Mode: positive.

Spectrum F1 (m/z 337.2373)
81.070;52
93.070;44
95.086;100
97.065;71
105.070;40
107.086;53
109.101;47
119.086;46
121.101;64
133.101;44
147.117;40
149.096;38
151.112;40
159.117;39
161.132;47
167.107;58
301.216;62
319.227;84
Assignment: Ion formula C20H33O4+; adduct and structure open. RT = 9.5 min.
Annotated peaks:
81.070: C6H9+
93.070: C7H9+
95.086: C7H11+
97.065: C6H9O+
105.070: C8H9+
107.086: C8H11+
109.101: C8H13+
119.086: C9H11+
147.117: C11H15+
149.096: C10H13O+
151.112: C10H15O+
159.117: C12H15+
161.132: C12H17+
167.107: C10H15O2+
301.216: C20H29O2+
319.227: C20H31O3+

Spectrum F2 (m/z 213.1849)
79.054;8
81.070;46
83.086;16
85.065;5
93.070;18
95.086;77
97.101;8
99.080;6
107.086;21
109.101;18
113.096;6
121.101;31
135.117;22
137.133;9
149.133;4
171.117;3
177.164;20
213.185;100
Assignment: Ion C13H25O2+, likely [M+H]+ of C13H24O2; structure open. RT = 9.6 min.
Annotated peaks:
79.054: C6H7+
81.070: C6H9+
83.086: C6H11+
85.065: C5H9O+
93.070: C7H9+
95.086: C7H11+
97.101: C7H13+
99.080: C6H11O+
107.086: C8H11+
109.101: C8H13+
113.096: C7H13O+
135.117: C10H15+
137.133: C10H17+
149.133: C11H17+
177.164: C13H21+
213.185: C13H25O2+ precursor

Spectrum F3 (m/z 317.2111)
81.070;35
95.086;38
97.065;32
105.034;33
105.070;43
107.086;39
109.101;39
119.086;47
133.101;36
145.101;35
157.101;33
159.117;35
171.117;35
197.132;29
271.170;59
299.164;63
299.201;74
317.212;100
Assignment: Ion formula C20H29O3+; adduct and structure open. RT = 9.5 min.
Annotated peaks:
81.070: C6H9+
95.086: C7H11+
97.065: C6H9O+
105.034: C7H5O+
105.070: C8H9+
107.086: C8H11+
109.101: C8H13+
119.086: C9H11+
157.101: C12H13+
159.117: C12H15+
171.117: C13H15+
197.132: C15H17+
271.170: C18H23O2+
299.201: C20H27O2+
317.212: C20H29O3+ precursor

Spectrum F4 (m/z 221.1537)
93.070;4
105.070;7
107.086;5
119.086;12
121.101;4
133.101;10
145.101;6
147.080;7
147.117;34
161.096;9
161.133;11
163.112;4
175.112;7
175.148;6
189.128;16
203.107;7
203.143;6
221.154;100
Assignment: Ion formula C14H21O2+; adduct and structure open. RT = 9.5 min.
Annotated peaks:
93.070: C7H9+
105.070: C8H9+
107.086: C8H11+
119.086: C9H11+
147.080: C10H11O+
147.117: C11H15+
161.096: C11H13O+
161.133: C12H17+
163.112: C11H15O+
175.112: C12H15O+
175.148: C13H19+
189.128: C13H17O+
203.143: C14H19O+
221.154: C14H21O2+ precursor

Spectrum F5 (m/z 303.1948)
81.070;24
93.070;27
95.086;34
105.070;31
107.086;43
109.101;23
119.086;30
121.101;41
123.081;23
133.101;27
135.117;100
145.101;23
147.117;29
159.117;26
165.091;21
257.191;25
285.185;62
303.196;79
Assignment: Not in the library, but it fragments like parthenolide (C=C1C(=O)OC2C1CCC(C)=CCCC1(C)OC21) offset by +54.0470 = +C4H6. 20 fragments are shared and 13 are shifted. Formula C19H26O3, [M+H]+. Treat the relationship as a lead only. RT = 9.5 min.
Annotated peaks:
81.070: C6H9+
93.070: C7H9+
95.086: C7H11+
105.070: C8H9+
107.086: C8H11+
109.101: C8H13+
119.086: C9H11+
135.117: C10H15+
147.117: C11H15+
159.117: C12H15+
257.191: C18H25O+
285.185: C19H25O2+
303.196: C19H27O3+ precursor

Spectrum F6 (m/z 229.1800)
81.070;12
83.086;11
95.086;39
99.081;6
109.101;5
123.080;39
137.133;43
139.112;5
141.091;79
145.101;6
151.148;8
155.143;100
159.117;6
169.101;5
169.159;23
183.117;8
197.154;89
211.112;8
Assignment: Ion C13H25O3+, likely [M+H]+ of C13H24O3; structure open. RT = 9.6 min.
Annotated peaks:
81.070: C6H9+
83.086: C6H11+
95.086: C7H11+
99.081: C6H11O+
109.101: C8H13+
137.133: C10H17+
139.112: C9H15O+
141.091: C8H13O2+
151.148: C11H19+
155.143: C10H19O+
159.117: C12H15+
169.159: C11H21O+
197.154: C12H21O2+

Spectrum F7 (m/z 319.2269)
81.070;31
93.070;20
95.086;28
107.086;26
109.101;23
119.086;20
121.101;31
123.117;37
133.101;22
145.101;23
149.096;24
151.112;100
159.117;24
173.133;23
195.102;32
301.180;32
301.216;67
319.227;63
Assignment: Ion formula C20H31O3+; adduct and structure open. May be an in-source fragment of F1. RT = 9.5 min.
Annotated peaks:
81.070: C6H9+
93.070: C7H9+
95.086: C7H11+
107.086: C8H11+
109.101: C8H13+
119.086: C9H11+
123.117: C9H15+
149.096: C10H13O+
151.112: C10H15O+
159.117: C12H15+
173.133: C13H17+
195.102: C11H15O3+
301.216: C20H29O2+
319.227: C20H31O3+ precursor

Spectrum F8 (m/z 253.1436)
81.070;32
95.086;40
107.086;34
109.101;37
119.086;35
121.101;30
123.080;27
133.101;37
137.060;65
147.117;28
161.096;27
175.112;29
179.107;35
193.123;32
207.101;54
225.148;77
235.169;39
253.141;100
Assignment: Unassigned. RT = 9.6 min

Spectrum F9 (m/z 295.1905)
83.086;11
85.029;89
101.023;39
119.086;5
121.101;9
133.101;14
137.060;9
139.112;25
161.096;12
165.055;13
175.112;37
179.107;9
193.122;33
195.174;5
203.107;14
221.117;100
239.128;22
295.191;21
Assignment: Ion C17H27O4+, likely [M+H]+ of C17H26O4; structure open. RT = 9.6 min.
Annotated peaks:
83.086: C6H11+
85.029: C4H5O2+
101.023: C4H5O3+
119.086: C9H11+
137.060: C8H9O2+
139.112: C9H15O+
161.096: C11H13O+
165.055: C9H9O3+
175.112: C12H15O+
179.107: C11H15O2+
193.122: C12H17O2+
195.174: C13H23O+
221.117: C13H17O3+
239.128: C13H19O4+
295.191: C17H27O4+ precursor

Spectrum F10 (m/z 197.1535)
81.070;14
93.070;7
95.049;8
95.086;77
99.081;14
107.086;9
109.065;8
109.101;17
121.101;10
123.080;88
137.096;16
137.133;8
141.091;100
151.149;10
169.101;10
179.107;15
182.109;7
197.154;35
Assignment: Ion formula C12H21O2+; adduct and structure open. RT = 9.5 min.
Annotated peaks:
81.070: C6H9+
93.070: C7H9+
95.049: C6H7O+
95.086: C7H11+
99.081: C6H11O+
107.086: C8H11+
109.065: C7H9O+
109.101: C8H13+
137.096: C9H13O+
137.133: C10H17+
141.091: C8H13O2+
151.149: C11H19+
197.154: C12H21O2+ precursor

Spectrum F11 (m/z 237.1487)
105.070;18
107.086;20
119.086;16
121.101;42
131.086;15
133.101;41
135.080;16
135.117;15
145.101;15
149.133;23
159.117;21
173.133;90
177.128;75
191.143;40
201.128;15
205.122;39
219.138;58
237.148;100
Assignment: Ion formula C14H21O3+; adduct and structure open. RT = 9.5 min.
Annotated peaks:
105.070: C8H9+
107.086: C8H11+
119.086: C9H11+
131.086: C10H11+
135.117: C10H15+
149.133: C11H17+
159.117: C12H15+
173.133: C13H17+
177.128: C12H17O+
191.143: C13H19O+
201.128: C14H17O+
205.122: C13H17O2+
219.138: C14H19O2+
237.148: C14H21O3+ precursor

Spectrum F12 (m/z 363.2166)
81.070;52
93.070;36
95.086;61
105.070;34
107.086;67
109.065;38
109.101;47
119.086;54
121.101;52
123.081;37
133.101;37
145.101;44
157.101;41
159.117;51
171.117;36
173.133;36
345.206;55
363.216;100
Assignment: Ion C21H31O5+, likely [M+H]+ of C21H30O5; structure open. RT = 9.6 min.
Annotated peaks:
81.070: C6H9+
93.070: C7H9+
95.086: C7H11+
105.070: C8H9+
107.086: C8H11+
109.065: C7H9O+
109.101: C8H13+
119.086: C9H11+
157.101: C12H13+
159.117: C12H15+
171.117: C13H15+
173.133: C13H17+
345.206: C21H29O4+
363.216: C21H31O5+ precursor

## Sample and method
Source given for the study: environmental samples
Acquired on: Q Exactive
Sample: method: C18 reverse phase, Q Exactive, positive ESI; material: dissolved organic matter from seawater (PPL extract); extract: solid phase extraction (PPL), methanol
Title: Lab ETNP 2017 and 2018
